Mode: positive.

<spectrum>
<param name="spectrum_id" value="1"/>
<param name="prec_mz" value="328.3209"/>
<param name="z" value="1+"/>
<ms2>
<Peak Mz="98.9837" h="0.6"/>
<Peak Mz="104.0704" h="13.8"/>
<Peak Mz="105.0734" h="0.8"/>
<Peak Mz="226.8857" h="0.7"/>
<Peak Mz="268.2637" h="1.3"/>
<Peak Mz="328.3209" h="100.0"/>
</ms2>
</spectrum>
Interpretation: The ion is C20H42NO2+. Estimated probability 1.00. Eluted at 19.2 min.
Fragment ions: 328.3209 C20H42NO2+ (precursor) | 268.2637 C17H34NO+ (C3H8O lost) | 104.0704 C4H10NO2+

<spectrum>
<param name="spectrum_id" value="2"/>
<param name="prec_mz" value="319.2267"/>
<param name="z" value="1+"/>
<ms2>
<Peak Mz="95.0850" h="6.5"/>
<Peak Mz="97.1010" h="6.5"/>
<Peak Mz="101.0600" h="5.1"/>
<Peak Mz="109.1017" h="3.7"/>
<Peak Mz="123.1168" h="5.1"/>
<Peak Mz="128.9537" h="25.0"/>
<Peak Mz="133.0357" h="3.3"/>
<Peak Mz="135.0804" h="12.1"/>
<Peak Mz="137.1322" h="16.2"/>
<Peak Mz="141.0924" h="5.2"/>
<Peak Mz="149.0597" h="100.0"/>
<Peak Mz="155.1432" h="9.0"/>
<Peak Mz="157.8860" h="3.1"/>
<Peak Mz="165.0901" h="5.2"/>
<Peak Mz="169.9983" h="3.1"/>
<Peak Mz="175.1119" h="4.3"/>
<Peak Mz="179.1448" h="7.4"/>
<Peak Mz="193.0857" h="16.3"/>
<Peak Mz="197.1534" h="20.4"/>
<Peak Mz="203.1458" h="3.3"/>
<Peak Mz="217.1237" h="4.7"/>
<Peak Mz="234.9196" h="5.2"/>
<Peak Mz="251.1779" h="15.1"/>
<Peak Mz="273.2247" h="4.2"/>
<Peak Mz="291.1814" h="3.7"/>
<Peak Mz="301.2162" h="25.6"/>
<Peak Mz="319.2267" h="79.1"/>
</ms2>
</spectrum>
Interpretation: The ion is C20H31O3+. Estimated probability 1.00. Eluted at 18.4 min.
Fragment ions: 319.2267 C20H31O3+ (precursor) | 301.2162 C20H29O2+ (H2O lost) | 197.1534 C12H21O2+ (C8H10O lost) | 193.0857 C11H13O3+ (C9H18 lost) | 175.1119 C12H15O+ (C8H16O2 lost) | 165.0901 C10H13O2+ (C10H18O lost) | 155.1432 C10H19O+ (C10H12O2 lost) | 149.0597 C9H9O2+ (C11H22O lost) | 137.1322 C10H17+ (C10H14O3 lost) | 135.0804 C9H11O+ (C11H20O2 lost) | 123.1168 C9H15+ (C11H16O3 lost) | 101.0600 C5H9O2+ | 97.1010 C7H13+ | 95.0850 C7H11+

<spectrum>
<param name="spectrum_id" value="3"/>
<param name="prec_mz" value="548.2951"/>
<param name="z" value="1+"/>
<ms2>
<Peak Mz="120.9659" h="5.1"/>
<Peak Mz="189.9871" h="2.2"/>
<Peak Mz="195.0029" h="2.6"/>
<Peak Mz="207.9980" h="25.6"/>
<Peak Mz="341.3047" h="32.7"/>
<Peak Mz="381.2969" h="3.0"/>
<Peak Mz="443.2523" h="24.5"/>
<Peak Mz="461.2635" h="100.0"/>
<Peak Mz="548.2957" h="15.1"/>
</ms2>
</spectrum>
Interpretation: [M+Na]+ of LPS 18:0, C24H48NO9P. Estimated probability 0.93. Eluted at 20.2 min.
Fragment ions: 548.2957 C24H48NNaO9P+ (precursor) | 461.2635 C21H43NaO7P+ (C3H5NO2 lost) | 443.2523 C21H41NaO6P+ (C3H7NO3 lost) | 341.3047 C21H41O3+ | 207.9980 C3H8NNaO6P+

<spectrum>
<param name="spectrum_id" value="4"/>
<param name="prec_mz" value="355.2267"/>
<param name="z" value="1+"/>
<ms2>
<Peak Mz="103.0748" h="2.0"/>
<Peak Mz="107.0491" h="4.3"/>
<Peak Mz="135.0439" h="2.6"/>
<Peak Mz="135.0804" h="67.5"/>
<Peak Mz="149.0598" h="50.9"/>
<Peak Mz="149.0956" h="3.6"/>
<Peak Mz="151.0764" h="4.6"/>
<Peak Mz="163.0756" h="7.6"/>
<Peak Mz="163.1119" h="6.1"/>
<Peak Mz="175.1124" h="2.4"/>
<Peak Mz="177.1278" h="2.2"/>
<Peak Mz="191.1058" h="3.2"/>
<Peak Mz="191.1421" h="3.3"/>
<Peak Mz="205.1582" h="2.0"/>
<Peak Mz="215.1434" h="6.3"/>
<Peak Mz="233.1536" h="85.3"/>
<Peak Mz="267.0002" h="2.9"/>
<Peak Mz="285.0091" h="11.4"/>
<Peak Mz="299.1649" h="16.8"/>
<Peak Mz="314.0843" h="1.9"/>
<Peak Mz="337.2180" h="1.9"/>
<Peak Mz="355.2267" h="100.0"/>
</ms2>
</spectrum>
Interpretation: The ion is C23H31O3+. Estimated probability 0.99. Eluted at 20.1 min.
Fragment ions: 355.2267 C23H31O3+ (precursor) | 299.1649 C19H23O3+ (C4H8 lost) | 233.1536 C15H21O2+ (C8H10O lost) | 215.1434 C15H19O+ (C8H12O2 lost) | 163.1119 C11H15O+ (C12H16O2 lost) | 163.0756 C10H11O2+ (C13H20O lost) | 149.0956 C10H13O+ | 149.0598 C9H9O2+ | 135.0804 C9H11O+ | 107.0491 C7H7O+

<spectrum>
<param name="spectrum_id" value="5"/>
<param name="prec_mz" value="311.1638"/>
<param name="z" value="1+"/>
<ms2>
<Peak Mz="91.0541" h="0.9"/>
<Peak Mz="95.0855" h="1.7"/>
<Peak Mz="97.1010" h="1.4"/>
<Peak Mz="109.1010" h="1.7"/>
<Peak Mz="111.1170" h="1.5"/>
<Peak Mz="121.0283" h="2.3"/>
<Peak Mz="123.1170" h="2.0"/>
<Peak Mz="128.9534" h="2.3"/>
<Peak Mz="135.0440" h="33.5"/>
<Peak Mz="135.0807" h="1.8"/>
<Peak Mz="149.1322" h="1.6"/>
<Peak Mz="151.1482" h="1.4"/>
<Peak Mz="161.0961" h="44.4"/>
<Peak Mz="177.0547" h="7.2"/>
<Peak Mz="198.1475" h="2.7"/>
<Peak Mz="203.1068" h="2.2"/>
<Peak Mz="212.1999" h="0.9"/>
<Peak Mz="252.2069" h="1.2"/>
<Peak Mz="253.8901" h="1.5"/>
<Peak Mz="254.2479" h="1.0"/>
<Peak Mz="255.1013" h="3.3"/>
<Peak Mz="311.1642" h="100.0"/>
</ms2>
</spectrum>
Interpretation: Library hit: Avobenzone; C20H22O3; [M+H]+; C(=O)(CC(=O)c1ccc(C(C)(C)C)cc1)c1ccc(OC)cc1. Class: Phenylpropanoids and polyketides > Linear 1,3-diarylpropanoids. Eluted at 21.1 min.
Fragment ions: 311.1642 C20H23O3+ (precursor) | 255.1013 C16H15O3+ (C4H8 lost) | 203.1068 C13H15O2+ (C7H8O lost) | 177.0547 C10H9O3+ (C10H14 lost) | 161.0961 C11H13O+ (C9H10O2 lost) | 149.1322 C11H17+ (C9H6O3 lost) | 135.0440 C8H7O2+ methylenedioxybenzyl or methoxybenzoyl | 123.1170 C9H15+ (C11H8O3 lost) | 111.1170 C8H15+ | 109.1010 C8H13+ | 97.1010 C7H13+ | 95.0855 C7H11+

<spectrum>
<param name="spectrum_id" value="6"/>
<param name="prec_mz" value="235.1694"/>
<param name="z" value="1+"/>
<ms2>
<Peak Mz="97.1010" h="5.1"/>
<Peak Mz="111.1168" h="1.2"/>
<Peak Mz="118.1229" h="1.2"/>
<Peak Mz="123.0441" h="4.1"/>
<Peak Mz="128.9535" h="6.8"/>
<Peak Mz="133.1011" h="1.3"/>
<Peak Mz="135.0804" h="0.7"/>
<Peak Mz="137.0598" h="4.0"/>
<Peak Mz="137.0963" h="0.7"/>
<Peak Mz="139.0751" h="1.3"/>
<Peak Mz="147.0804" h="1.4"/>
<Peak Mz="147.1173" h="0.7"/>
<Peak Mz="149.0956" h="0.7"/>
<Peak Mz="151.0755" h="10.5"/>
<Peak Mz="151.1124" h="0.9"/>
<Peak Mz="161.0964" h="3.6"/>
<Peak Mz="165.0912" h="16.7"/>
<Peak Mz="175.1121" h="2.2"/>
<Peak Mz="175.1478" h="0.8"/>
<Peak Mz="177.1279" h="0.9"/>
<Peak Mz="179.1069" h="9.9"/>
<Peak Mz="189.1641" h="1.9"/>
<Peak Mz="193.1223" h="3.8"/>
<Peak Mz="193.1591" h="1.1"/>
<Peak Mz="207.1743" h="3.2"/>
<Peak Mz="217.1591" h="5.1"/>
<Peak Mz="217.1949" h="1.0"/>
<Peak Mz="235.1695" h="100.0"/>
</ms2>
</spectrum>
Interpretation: The ion is C15H23O2+. Estimated probability 1.00. Eluted at 19.1 min.
Fragment ions: 235.1695 C15H23O2+ (precursor) | 217.1591 C15H21O+ (H2O lost) | 207.1743 C14H23O+ (CO lost) | 193.1591 C13H21O+ (C2H2O lost) | 193.1223 C12H17O2+ (C3H6 lost) | 189.1641 C14H21+ (CH2O2 lost) | 179.1069 C11H15O2+ (C4H8 lost) | 177.1279 C12H17O+ (C3H6O lost) | 175.1478 C13H19+ (C2H4O2 lost) | 175.1121 C12H15O+ (C3H8O lost) | 165.0912 C10H13O2+ (C5H10 lost) | 161.0964 C11H13O+ (C4H10O lost) | 151.1124 C10H15O+ (C5H8O lost) | 151.0755 C9H11O2+ (C6H12 lost) | 149.0956 C10H13O+ (C5H10O lost) | 147.1173 C11H15+ (C4H8O2 lost) | 147.0804 C10H11O+ (C5H12O lost) | 139.0751 C8H11O2+ (C7H12 lost) | 137.0963 C9H13O+ (C6H10O lost) | 137.0598 C8H9O2+ (C7H14 lost) | 135.0804 C9H11O+ (C6H12O lost) | 133.1011 C10H13+ (C5H10O2 lost) | 123.0441 C7H7O2+ (C8H16 lost) | 111.1168 C8H15+ (C7H8O2 lost) | 97.1010 C7H13+ (C8H10O2 lost)

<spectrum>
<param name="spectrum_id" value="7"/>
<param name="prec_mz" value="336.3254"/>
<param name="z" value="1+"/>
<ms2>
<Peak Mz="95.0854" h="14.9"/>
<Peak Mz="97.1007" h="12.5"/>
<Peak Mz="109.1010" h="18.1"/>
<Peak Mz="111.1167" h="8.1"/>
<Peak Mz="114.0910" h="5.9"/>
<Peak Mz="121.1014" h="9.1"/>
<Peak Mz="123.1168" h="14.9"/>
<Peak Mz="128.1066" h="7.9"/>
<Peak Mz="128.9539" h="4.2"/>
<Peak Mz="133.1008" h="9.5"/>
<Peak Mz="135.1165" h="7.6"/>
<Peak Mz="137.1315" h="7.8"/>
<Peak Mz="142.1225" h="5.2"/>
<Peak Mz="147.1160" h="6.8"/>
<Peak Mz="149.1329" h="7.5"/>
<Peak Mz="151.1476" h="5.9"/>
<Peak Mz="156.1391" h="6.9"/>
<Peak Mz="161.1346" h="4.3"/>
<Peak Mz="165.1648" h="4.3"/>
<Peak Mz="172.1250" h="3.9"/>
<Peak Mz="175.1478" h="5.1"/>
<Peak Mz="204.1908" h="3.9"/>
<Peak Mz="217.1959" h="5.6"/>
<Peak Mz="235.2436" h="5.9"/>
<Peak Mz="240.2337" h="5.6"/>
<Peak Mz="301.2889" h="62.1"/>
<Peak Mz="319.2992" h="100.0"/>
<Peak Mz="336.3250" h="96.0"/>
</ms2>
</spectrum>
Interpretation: The ion is C22H42NO+. Estimated probability 1.00. Eluted at 20.2 min.
Fragment ions: 336.3250 C22H42NO+ (precursor) | 319.2992 C22H39O+ (NH3 lost) | 301.2889 C22H37+ (H2O + NH3 lost) | 175.1478 C13H19+ (C9H23NO lost) | 156.1391 C9H18NO+ (C13H24 lost) | 151.1476 C11H19+ (C11H23NO lost) | 149.1329 C11H17+ (C11H25NO lost) | 147.1160 C11H15+ (C11H27NO lost) | 142.1225 C8H16NO+ (C14H26 lost) | 137.1315 C10H17+ (C12H25NO lost) | 135.1165 C10H15+ | 133.1008 C10H13+ | 128.1066 C7H14NO+ | 123.1168 C9H15+ | 121.1014 C9H13+ | 114.0910 C6H12NO+ | 111.1167 C8H15+ | 109.1010 C8H13+ | 97.1007 C7H13+ | 95.0854 C7H11+

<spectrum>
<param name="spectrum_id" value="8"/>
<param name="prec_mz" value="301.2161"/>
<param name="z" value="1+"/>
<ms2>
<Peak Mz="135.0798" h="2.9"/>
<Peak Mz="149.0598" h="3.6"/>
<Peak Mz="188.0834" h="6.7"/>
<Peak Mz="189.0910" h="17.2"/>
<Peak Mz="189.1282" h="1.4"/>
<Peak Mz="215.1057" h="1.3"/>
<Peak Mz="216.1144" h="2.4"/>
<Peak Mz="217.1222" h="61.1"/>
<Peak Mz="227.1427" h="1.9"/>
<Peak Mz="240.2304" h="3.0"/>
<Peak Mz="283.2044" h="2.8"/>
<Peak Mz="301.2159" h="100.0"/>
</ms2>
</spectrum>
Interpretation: The ion is C20H29O2+. Estimated probability 1.00. Eluted at 19.7 min.
Fragment ions: 301.2159 C20H29O2+ (precursor) | 283.2044 C20H27O+ (H2O lost) | 217.1222 C14H17O2+ (C6H12 lost) | 189.0910 C12H13O2+ (C8H16 lost) | 188.0834 C12H12O2+• | 149.0598 C9H9O2+ (C11H20 lost) | 135.0798 C9H11O+ (C11H18O lost)

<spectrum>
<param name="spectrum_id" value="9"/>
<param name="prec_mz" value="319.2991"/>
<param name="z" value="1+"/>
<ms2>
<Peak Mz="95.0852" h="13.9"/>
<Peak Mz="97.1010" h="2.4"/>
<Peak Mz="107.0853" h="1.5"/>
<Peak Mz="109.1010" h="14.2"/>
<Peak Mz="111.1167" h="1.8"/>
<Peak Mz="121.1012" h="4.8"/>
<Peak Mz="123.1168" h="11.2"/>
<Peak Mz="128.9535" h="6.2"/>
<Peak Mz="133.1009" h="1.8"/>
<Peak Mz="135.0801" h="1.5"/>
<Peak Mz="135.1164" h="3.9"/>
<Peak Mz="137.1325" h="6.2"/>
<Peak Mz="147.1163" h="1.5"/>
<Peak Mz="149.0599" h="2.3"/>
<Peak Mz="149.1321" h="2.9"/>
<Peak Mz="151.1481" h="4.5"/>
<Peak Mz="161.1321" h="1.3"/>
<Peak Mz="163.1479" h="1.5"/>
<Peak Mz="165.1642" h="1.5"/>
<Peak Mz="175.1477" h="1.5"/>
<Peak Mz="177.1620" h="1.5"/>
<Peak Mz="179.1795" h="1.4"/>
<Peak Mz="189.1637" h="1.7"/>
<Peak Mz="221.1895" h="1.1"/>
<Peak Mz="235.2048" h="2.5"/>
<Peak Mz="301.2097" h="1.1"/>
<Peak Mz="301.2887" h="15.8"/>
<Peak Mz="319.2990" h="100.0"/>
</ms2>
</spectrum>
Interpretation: The ion is C22H39O+. Estimated probability 1.00. Eluted at 20.8 min.
Fragment ions: 319.2990 C22H39O+ (precursor) | 301.2887 C22H37+ (H2O lost) | 235.2048 C16H27O+ (C6H12 lost) | 221.1895 C15H25O+ (C7H14 lost) | 189.1637 C14H21+ (C8H18O lost) | 179.1795 C13H23+ (C9H16O lost) | 175.1477 C13H19+ (C9H20O lost) | 165.1642 C12H21+ (C10H18O lost) | 163.1479 C12H19+ (C10H20O lost) | 161.1321 C12H17+ (C10H22O lost) | 151.1481 C11H19+ (C11H20O lost) | 149.1321 C11H17+ (C11H22O lost) | 147.1163 C11H15+ (C11H24O lost) | 137.1325 C10H17+ (C12H22O lost) | 135.1164 C10H15+ (C12H24O lost) | 135.0801 C9H11O+ (C13H28 lost) | 133.1009 C10H13+ (C12H26O lost) | 123.1168 C9H15+ (C13H24O lost) | 121.1012 C9H13+ (C13H26O lost) | 111.1167 C8H15+ | 109.1010 C8H13+ | 107.0853 C8H11+ | 97.1010 C7H13+ | 95.0852 C7H11+

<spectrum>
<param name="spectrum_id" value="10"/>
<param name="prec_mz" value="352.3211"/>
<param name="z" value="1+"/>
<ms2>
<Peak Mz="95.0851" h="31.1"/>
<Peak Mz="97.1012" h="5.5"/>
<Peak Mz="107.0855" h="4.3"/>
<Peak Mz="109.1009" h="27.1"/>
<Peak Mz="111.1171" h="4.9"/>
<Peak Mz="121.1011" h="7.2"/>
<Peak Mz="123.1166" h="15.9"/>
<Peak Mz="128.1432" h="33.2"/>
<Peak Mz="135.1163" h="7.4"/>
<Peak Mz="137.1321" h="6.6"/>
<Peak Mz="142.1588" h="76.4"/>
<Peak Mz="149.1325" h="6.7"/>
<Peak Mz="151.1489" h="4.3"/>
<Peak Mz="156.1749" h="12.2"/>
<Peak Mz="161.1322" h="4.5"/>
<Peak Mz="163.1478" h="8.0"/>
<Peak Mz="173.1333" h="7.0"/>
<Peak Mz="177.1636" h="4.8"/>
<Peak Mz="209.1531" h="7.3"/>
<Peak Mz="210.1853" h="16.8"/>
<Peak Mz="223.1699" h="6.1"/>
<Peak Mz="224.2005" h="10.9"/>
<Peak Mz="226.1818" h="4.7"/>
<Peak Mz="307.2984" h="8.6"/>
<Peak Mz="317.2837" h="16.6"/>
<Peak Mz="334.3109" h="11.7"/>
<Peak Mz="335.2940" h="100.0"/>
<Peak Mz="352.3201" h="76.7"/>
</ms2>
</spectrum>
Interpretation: The ion is C22H42NO2+. Estimated probability 0.95. Eluted at 20.8 min.
Fragment ions: 352.3201 C22H42NO2+ (precursor) | 335.2940 C22H39O2+ (NH3 lost) | 334.3109 C22H40NO+ (H2O lost) | 317.2837 C22H37O+ (H2O + NH3 lost) | 307.2984 C21H39O+ (CH3NO lost) | 224.2005 C14H26NO+ (C8H16O lost) | 223.1699 C14H23O2+ (C8H19N lost) | 210.1853 C13H24NO+ (C9H18O lost) | 209.1531 C13H21O2+ (C9H21N lost) | 177.1636 C13H21+ (C9H21NO2 lost) | 173.1333 C13H17+ (C9H25NO2 lost) | 163.1478 C12H19+ (C10H23NO2 lost) | 161.1322 C12H17+ (C10H25NO2 lost) | 156.1749 C10H22N+ (C12H20O2 lost) | 151.1489 C11H19+ | 149.1325 C11H17+ | 142.1588 C9H20N+ | 137.1321 C10H17+ | 135.1163 C10H15+ | 128.1432 C8H18N+ | 123.1166 C9H15+ | 121.1011 C9H13+ | 111.1171 C8H15+ | 109.1009 C8H13+ | 107.0855 C8H11+ | 97.1012 C7H13+ | 95.0851 C7H11+

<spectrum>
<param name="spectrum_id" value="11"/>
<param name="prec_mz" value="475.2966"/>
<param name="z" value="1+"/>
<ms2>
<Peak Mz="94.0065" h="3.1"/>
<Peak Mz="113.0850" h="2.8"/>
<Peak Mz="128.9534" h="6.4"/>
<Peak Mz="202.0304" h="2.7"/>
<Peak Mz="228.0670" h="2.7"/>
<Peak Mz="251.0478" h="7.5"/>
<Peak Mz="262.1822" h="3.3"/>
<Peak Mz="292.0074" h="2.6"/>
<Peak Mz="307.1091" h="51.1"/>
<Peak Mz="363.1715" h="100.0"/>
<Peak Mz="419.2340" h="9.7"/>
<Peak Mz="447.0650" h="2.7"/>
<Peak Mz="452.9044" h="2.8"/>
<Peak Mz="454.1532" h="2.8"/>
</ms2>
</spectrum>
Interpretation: C28H44O4P+; most likely C28H43O4P as [M+H]+. No structure assigned. Likely class: Organic phosphoric acids and derivatives. Estimated probability 0.97. Eluted at 19.0 min.
Structure candidates for C28H43O4P [M+H]+, most likely first: bis(2,4-ditert-butylphenyl) hydrogen phosphate, CC(C)(C)c1ccc(OP(=O)(O)Oc2ccc(C(C)(C)C)cc2C(C)(C)C)c(C(C)(C)C)c1 35% | not listed 65%
Fragment ions: 419.2340 C24H36O4P+ (C4H8 lost) | 363.1715 C20H28O4P+ (C8H16 lost) | 307.1091 C16H20O4P+ (C12H24 lost)

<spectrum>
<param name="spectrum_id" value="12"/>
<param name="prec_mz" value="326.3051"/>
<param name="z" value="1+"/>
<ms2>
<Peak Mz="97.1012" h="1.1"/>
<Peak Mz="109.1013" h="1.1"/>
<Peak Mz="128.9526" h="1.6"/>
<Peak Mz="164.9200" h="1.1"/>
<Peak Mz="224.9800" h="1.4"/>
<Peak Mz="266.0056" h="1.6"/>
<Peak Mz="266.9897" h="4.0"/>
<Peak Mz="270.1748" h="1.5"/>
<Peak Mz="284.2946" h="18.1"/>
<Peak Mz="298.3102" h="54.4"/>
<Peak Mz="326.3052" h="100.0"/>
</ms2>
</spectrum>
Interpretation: The ion is C20H40NO2+. Estimated probability 1.00. Eluted at 18.7 min.
Fragment ions: 326.3052 C20H40NO2+ (precursor) | 298.3102 C19H40NO+ (CO lost) | 284.2946 C18H38NO+ (C2H2O lost)

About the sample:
Source: Homo sapiens
MS platform: LTQ Orbitrap Velos
This injection: material: primary lung fibroblasts; treatment: icMERS-CoV infection; time: 0 h; method: lipidomics LC-MS/MS, positive mode, HSS T3, LTQ Orbitrap Velos
Project: Primary human fibroblasts lipidome response to an icMERS coronavirus
